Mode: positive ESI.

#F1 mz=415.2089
{"Mz": [121.1006, 219.0988, 220.1021, 237.1098, 255.0649, 413.2149], "height": [2, 100, 11, 20, 14, 3], "annotation": ["", "C11H16NaO3+", "", "C11H18NaO4+", "", ""]}
Result: Composition C22H32NaO6+; not identified further. Retention 223 s.

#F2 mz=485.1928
{"Mz": [119.0510, 147.0442, 148.0468, 160.0755, 323.1392, 324.1396], "height": [4, 100, 12, 12, 6, 2], "annotation": ["", "C9H7O2+", "", "C10H10NO+", "C19H19N2O3+", ""]}
Result: C25H29N2O8+; most likely C25H28N2O8 as [M+H]+. No structure assigned. Likely class: Organooxygen compounds. Retention 225 s.
Candidates for C25H28N2O8 [M+H]+, with the chance of each: O=C(C=Cc1ccc(O)cc1)NCCc1c[nH]c2ccc(OC3OC(CO)C(O)C(O)C3O)cc12, p=0.27 | O=C(C=Cc1ccc(OC2OC(CO)C(O)C(O)C2O)cc1)NCCc1c[nH]c2ccc(O)cc12 (in silico), p=0.06 | other, p=0.67

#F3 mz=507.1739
{"Mz": [144.1068, 147.0442, 255.0682, 256.0712, 293.1405, 344.1159, 345.1239, 346.1260, 505.2868, 507.1754], "height": [3, 3, 4, 8, 2, 5, 21, 6, 2, 100], "annotation": ["", "C9H7O2+", "", "C13H13NaO4+•", "C19H19NO2+•", "", "C21H17N2O3+", "", "", "C25H28N2NaO8+ precursor"]}
Result: C25H28N2NaO8+; most likely C25H28N2O8 as [M+Na]+. No structure assigned. Another ion of the same compound would help confirm this. Retention 228 s.

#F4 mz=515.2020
{"Mz": [145.0283, 160.0780, 177.0547, 178.0578, 353.1481], "height": [15, 2, 100, 13, 4], "annotation": ["C9H5O2+", "", "C10H9O3+", "", ""]}
Result: Composition C26H31N2O9+; not identified further. Retention 233 s.

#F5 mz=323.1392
{"Mz": [91.0568, 119.0490, 120.0523, 132.0807, 145.0262, 147.0437, 148.0457, 160.0754, 229.0002], "height": [4, 23, 3, 2, 2, 100, 7, 22, 2], "annotation": ["", "C8H7O+", "", "C9H10N+", "", "C9H7O2+ coumaroyl acylium", "", "C10H10NO+", ""]}
Result: C19H18N2O3, seen as [M+H]+. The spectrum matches N-(p-Coumaroyl) serotonin, Oc1ccc(C=CC(=O)NCCc2c[nH]c3ccc(O)cc23)cc1 (MSI level 2). (Indoles and derivatives). Retention 257 s.

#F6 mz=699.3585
{"Mz": [109.0649, 127.0392, 187.0612, 205.0706, 297.2210, 298.2241, 315.2327, 316.2354, 333.2426, 334.2459], "height": [5, 7, 7, 11, 49, 12, 44, 10, 100, 25], "annotation": ["C7H9O+", "C6H7O3+", "C8H11O5+", "C8H13O6+", "C21H29O+", "", "C21H31O2+", "", "C21H33O3+", ""]}
Result: C35H55O14+; most likely C35H54O14 as [M+H]+. No structure assigned. Likely class: Steroids and steroid derivatives. Retention 264 s.
Candidates for C35H54O14 [M+H]+, with the chance of each: CC(=O)OCC1OC(OC(C)C2CC(O)C3C4CCC5=CC(=O)CCC5(C)C4CCC23C)C(O)C(O)C1OC1OC(CO)C(O)C(O)C1O, p=0.48 | other, p=0.52

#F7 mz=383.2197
{"Mz": [203.1041, 204.1047, 221.1141, 381.2556], "height": [100, 14, 15, 5], "annotation": ["C11H16NaO2+", "", "", ""]}
Result: Composition C22H32NaO4+; not identified further. Retention 310 s.

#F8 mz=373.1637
{"Mz": [122.0344, 137.0597, 138.0651, 146.0745, 149.0607, 151.0749, 177.0518, 177.0926, 305.1172], "height": [4, 100, 11, 4, 5, 14, 6, 5, 6], "annotation": ["", "C8H9O2+", "", "", "C9H9O2+", "C9H11O2+", "", "", "C20H17O3+ (CH8O3 lost)"]}
Result: C21H24O6, seen as [M+H]+. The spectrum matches arctigenin, C1(Cc2ccc(OC)c(OC)c2)COC(=O)C1Cc1ccc(O)c(OC)c1 (MSI level 2). Compound class: Lignans, neolignans and related compounds > Furanoid lignans. Retention 319 s.

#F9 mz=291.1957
{"Mz": [91.0545, 105.0698, 107.0858, 109.0655, 117.0695, 131.0853, 135.0805, 145.1013, 149.0962, 161.0961], "height": [32, 48, 34, 30, 31, 44, 100, 30, 35, 37], "annotation": ["C7H7+", "C8H9+", "C8H11+", "C7H9O+", "C9H9+", "C10H11+", "C9H11O+", "C11H13+", "C10H13O+", "C11H13O+"]}
Result: Composition C18H27O3+; not identified further. Retention 338 s.

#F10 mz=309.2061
{"Mz": [93.0706, 105.0706, 107.0863, 109.0655, 117.0703, 123.0808, 125.0974, 131.0860, 135.0802, 145.1005], "height": [31, 60, 43, 39, 31, 100, 32, 36, 61, 34], "annotation": ["C7H9+", "C8H9+", "C8H11+", "C7H9O+", "C9H9+", "C8H11O+", "", "C10H11+", "C9H11O+", "C11H13+"]}
Result: Composition C18H29O4+; not identified further. Retention 339 s.

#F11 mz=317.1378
{"Mz": [123.0445, 136.0530, 149.0596, 151.0760, 161.0602, 176.0826, 177.0898, 179.0694, 181.0858, 207.1004], "height": [86, 13, 15, 49, 20, 73, 7, 7, 100, 13], "annotation": ["C7H7O2+", "C8H8O2+•", "C9H9O2+", "C9H11O2+", "C10H9O2+", "C11H12O2+•", "", "", "C10H13O3+", ""]}
Result: C18H21O5+; most likely C18H20O5 as [M+H]+. No structure assigned. Retention 341 s.
Candidates for C18H20O5 [M+H]+, with the chance of each: 7-Hydroxy-2',4',5'-trimethoxyisoflavan, COc1cc(OC)c(C2COc3cc(O)ccc3C2)cc1OC, p=0.36 | COc1ccc(C2COc3cc(O)ccc3C2)c(OC)c1OC, p=0.15 | other, p=0.49

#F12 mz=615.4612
{"Mz": [319.1663, 319.2250, 320.1744, 320.2259, 321.2300, 613.3817], "height": [14, 100, 4, 25, 2, 2], "annotation": ["", "C18H32NaO3+", "", "", "", ""]}
Result: Composition C36H64NaO6+; not identified further. Retention 454 s.

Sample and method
Source given for the study: food metagenome
MS platform: maXis
Extract: ethanol-water (19:1)
Food category: food_source_complex
Material: Grain_mixtures_zoo_foods_soy_base
Method: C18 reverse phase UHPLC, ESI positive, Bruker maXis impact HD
Setting: solid material, frozen
Dataset: GFOP - Food - Beverage - Data set 1
Accession: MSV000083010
